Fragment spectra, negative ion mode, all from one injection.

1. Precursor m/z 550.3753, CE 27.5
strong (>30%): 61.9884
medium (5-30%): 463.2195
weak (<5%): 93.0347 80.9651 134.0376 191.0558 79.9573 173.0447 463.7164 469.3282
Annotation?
Not annotated.

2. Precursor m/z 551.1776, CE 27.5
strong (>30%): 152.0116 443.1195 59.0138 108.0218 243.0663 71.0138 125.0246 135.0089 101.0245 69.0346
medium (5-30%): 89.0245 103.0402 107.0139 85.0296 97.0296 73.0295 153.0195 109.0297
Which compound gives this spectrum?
The ion is C26H31O13-.
Peaks:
  59.0138 = C2H3O2-
  69.0346 = C4H5O-
  71.0138 = C3H3O2-
  73.0295 = C3H5O2-
  85.0296 = C4H5O2-
  89.0245 = C3H5O3-
  97.0296 = C5H5O2-
  101.0245 = C4H5O3-
  103.0402 = C4H7O3-
  108.0218 = C6H4O2-•
  109.0297 = C6H5O2-
  125.0246 = C6H5O3-
  152.0116 = C7H4O4-•
  153.0195 = C7H5O4-
  243.0663 = C14H11O4-
  443.1195 = C19H23O12-

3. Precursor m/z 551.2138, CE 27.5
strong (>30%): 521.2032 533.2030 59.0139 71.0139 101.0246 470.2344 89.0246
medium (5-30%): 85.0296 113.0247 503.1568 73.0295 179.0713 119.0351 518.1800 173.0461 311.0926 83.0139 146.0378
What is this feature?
The ion is C27H35O12-.
Peaks:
  59.0139 = C2H3O2-
  71.0139 = C3H3O2-
  73.0295 = C3H5O2-
  83.0139 = C4H3O2-
  85.0296 = C4H5O2-
  89.0246 = C3H5O3-
  101.0246 = C4H5O3-
  113.0247 = C5H5O3-
  119.0351 = C4H7O4-
  173.0461 = C7H9O5-
  179.0713 = C10H11O3-
  311.0926 = C18H15O5-
  503.1568 = C25H27O11- (C2H8O lost)
  518.1800 = C26H30O11-•
  521.2032 = C26H33O11- (CH2O lost)
  533.2030 = C27H33O11- (H2O lost)

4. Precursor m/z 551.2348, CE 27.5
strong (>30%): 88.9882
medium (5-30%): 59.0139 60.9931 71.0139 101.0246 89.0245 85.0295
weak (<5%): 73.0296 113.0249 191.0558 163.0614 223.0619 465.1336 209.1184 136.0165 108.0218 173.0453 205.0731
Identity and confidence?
Ion formula probably C24H39O14-.
Peaks:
  59.0139 = C2H3O2-
  60.9931 = CHO3-
  71.0139 = C3H3O2-
  73.0296 = C3H5O2-
  85.0295 = C4H5O2-
  88.9882 = C2HO4-
  89.0245 = C3H5O3-
  101.0246 = C4H5O3-

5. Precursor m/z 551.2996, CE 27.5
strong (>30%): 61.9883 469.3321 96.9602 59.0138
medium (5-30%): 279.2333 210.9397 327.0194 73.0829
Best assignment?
Unassigned.

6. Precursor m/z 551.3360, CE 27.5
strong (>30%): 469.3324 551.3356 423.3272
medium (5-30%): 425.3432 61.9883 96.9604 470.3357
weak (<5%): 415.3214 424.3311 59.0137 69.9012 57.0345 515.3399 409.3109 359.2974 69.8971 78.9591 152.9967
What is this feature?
No annotation.

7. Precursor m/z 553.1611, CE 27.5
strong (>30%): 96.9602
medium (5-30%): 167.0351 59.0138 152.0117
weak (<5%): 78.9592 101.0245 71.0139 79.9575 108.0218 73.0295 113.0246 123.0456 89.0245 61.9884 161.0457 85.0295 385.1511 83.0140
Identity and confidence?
Unknown.

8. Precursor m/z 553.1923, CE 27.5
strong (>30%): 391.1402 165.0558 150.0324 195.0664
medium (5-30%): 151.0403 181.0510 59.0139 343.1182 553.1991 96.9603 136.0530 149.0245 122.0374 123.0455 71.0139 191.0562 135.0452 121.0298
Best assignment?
Likely formula C26H34O13 ([M-H]-, ion C26H33O13-).
Peaks:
  59.0139 = C2H3O2-
  71.0139 = C3H3O2-
  121.0298 = C7H5O2-
  123.0455 = C7H7O2-
  135.0452 = C8H7O2-
  136.0530 = C8H8O2-•
  149.0245 = C8H5O3-
  150.0324 = C8H6O3-•
  151.0403 = C8H7O3-
  165.0558 = C9H9O3-
  181.0510 = C9H9O4-
  191.0562 = C7H11O6-
  195.0664 = C10H11O4-
  391.1402 = C20H23O8-
  553.1991 = C26H33O13- (precursor)

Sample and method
Study organism: Ilex latifolia
Instrument: Q Exactive
Data set: Reference metabolome of Ilex latifolia, several tissues, redundant spectra removed
